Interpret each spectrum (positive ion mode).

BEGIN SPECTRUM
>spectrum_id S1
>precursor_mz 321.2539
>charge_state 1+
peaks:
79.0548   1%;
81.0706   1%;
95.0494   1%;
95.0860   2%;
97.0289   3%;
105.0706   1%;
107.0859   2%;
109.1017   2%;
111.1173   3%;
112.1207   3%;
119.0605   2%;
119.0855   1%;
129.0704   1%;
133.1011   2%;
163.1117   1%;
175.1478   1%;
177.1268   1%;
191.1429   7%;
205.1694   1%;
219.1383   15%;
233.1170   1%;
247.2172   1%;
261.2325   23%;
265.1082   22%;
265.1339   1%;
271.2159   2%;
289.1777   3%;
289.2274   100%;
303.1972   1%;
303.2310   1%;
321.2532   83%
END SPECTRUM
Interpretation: Peaks explained: 289.2274 C18H29N2O+, 261.2325 C17H29N2+, 219.1383 C14H19O2+, 191.1429 C13H19O+. Ion C19H33N2O2+, likely [M+H]+ of C19H32N2O2; structure open. Estimated probability 0.92. tR 10.0 min.

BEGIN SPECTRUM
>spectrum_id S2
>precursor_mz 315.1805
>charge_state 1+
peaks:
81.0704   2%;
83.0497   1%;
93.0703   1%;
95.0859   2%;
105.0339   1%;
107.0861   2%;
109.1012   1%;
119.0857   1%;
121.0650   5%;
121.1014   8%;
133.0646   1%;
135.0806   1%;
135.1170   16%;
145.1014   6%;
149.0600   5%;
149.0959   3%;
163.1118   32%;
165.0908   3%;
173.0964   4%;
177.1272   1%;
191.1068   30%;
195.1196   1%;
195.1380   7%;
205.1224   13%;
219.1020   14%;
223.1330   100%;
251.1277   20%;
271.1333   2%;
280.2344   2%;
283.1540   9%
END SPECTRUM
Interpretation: Assigned ions: 251.1277 C14H19O4+, 223.1330 C13H19O3+, 163.1118 C11H15O+, 135.1170 C10H15+. Ion C16H27O6+, likely [M+H]+ of C16H26O6; structure open. Estimated probability 0.97. tR 10.0 min.

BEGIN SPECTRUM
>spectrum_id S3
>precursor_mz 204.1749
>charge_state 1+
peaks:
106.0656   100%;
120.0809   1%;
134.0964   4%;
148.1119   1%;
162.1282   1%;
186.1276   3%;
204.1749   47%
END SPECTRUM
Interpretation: Fragments: 134.0964 C9H12N+, 106.0656 C7H8N+. The ion is C14H22N+. Estimated probability 0.95. tR 10.0 min.

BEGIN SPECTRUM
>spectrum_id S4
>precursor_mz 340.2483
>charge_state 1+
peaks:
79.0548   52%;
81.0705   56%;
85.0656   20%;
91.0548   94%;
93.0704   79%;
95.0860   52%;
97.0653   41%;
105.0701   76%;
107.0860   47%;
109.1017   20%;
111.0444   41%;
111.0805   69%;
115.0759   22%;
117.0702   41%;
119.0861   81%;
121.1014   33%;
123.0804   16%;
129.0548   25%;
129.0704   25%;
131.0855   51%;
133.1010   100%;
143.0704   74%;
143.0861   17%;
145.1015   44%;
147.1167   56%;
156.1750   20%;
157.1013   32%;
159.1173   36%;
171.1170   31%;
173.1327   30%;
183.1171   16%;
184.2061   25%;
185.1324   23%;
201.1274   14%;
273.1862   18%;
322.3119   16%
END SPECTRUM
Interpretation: Fragments: 133.1010 C10H13+, 119.0861 C9H11+, 93.0704 C7H9+, 91.0548 C7H7+. The ion is C19H34NO4+. Estimated probability 1.00. tR 10.1 min.

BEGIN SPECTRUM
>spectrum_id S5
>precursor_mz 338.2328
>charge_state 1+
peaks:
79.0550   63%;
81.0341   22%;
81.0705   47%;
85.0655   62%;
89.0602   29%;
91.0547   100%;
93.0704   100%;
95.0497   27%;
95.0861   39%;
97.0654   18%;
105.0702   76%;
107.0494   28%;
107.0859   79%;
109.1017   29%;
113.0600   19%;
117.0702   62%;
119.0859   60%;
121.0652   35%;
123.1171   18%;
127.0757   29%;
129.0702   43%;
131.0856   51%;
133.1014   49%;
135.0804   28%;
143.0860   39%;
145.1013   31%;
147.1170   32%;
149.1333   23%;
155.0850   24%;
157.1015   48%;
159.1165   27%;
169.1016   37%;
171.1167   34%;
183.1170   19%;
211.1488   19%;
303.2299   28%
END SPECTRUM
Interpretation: Main product ions: 107.0859 C8H11+, 105.0702 C8H9+, 93.0704 C7H9+, 91.0547 C7H7+. The ion is C19H32NO4+. Estimated probability 1.00. tR 10.0 min.

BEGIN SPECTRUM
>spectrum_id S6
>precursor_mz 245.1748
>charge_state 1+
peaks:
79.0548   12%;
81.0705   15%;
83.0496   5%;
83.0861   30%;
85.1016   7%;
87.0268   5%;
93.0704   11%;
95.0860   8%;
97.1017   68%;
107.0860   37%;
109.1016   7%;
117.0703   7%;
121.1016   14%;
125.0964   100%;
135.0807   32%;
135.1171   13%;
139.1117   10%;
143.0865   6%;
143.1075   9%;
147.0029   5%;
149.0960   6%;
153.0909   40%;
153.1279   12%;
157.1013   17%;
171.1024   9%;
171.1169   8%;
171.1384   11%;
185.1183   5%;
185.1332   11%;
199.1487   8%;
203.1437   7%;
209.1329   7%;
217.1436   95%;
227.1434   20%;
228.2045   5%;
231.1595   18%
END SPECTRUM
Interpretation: Losses: C2H4 (ethylene) to 217.1436. Tentative: Diethyl azelate (C13H24O4, [M+H]+), CCOC(=O)CCCCCCCC(=O)OCC, or a close isomer. Belongs to Fatty Acyls. tR 10.1 min.

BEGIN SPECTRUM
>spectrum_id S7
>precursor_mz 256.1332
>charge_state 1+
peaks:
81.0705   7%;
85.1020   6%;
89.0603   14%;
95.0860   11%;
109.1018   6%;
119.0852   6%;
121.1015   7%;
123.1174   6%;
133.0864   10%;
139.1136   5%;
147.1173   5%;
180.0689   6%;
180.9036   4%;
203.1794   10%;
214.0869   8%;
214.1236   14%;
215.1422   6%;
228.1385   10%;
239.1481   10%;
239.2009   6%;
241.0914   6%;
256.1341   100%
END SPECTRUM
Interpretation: The ion is C16H18NO2+. Estimated probability 0.96. tR 10.1 min.

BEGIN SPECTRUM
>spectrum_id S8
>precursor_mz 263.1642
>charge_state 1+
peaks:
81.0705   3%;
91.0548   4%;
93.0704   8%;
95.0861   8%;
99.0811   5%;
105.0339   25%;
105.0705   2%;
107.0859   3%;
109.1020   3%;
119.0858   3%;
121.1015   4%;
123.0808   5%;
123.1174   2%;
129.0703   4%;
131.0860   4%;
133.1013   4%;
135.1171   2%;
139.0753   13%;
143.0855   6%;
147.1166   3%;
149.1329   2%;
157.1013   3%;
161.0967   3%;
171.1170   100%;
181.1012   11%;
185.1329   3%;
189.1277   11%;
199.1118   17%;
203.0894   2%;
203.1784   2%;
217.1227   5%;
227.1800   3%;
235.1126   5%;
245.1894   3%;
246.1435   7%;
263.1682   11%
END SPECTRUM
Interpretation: Peaks explained: 199.1118 C14H15O+, 171.1170 C13H15+, 105.0339 C7H5O+. Ion C16H23O3+, likely [M+H]+ of C16H22O3; structure open. Estimated probability 0.94. tR 10.2 min.

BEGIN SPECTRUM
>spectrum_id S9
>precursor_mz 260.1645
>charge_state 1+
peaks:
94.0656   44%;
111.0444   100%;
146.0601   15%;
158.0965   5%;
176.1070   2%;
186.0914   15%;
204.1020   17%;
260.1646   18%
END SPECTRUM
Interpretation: Main product ions: 204.1020 C12H14NO2+, 186.0914 C12H12NO+, 111.0444 C6H7O2+, 94.0656 C6H8N+. Ion C16H22NO2+, likely [M+H]+ of C16H21NO2; structure open. Class: Benzene and substituted derivatives. Estimated probability 0.88. tR 10.1 min.

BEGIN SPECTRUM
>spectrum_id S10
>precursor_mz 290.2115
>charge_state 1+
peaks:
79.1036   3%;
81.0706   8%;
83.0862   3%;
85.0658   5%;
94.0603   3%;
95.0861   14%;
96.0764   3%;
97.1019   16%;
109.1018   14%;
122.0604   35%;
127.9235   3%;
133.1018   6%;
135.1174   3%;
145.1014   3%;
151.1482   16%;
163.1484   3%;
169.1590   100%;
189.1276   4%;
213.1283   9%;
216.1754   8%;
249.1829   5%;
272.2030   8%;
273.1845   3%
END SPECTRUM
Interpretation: Assigned ions: 169.1590 C11H21O+, 122.0604 C7H8NO+, 97.1019 C7H13+. Ion C18H28NO2+, likely [M+H]+ of C18H27NO2; structure open. Estimated probability 0.87. tR 10.0 min.

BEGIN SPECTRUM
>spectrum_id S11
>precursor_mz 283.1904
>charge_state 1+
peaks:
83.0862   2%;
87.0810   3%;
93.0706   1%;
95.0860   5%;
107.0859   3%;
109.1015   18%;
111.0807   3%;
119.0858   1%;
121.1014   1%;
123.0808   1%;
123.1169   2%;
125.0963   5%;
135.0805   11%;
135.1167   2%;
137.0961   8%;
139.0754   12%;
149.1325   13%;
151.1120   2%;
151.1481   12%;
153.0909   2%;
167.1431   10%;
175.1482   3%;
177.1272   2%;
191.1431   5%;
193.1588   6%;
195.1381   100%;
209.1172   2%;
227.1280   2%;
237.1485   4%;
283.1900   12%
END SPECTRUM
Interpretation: Fragment formulas: 195.1381 C12H19O2+, 149.1325 C11H17+, 109.1015 C8H13+. The ion is C16H27O4+. Estimated probability 0.99. tR 10.1 min.

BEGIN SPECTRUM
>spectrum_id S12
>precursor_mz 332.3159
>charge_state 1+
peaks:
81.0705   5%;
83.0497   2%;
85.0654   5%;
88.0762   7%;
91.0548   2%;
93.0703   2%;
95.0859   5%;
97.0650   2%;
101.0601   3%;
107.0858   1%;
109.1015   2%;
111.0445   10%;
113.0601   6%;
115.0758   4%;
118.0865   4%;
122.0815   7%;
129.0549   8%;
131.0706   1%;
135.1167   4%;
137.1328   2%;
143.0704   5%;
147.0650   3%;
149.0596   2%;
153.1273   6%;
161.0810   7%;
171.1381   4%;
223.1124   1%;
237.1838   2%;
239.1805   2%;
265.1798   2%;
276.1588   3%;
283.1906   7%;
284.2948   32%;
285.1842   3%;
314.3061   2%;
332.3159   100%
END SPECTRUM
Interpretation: Assigned ions: 284.2948 C18H38NO+, 88.0762 C4H10NO+. Tentative composition C19H42NO3+. Estimated probability 0.73. tR 10.1 min.

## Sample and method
Source given for the study: environmental samples
Acquired on: Q Exactive
Method: acidic mobile phase
Material: seawater dissolved organic matter
Setting: surface seawater, pier
Study: 2D-DOM I
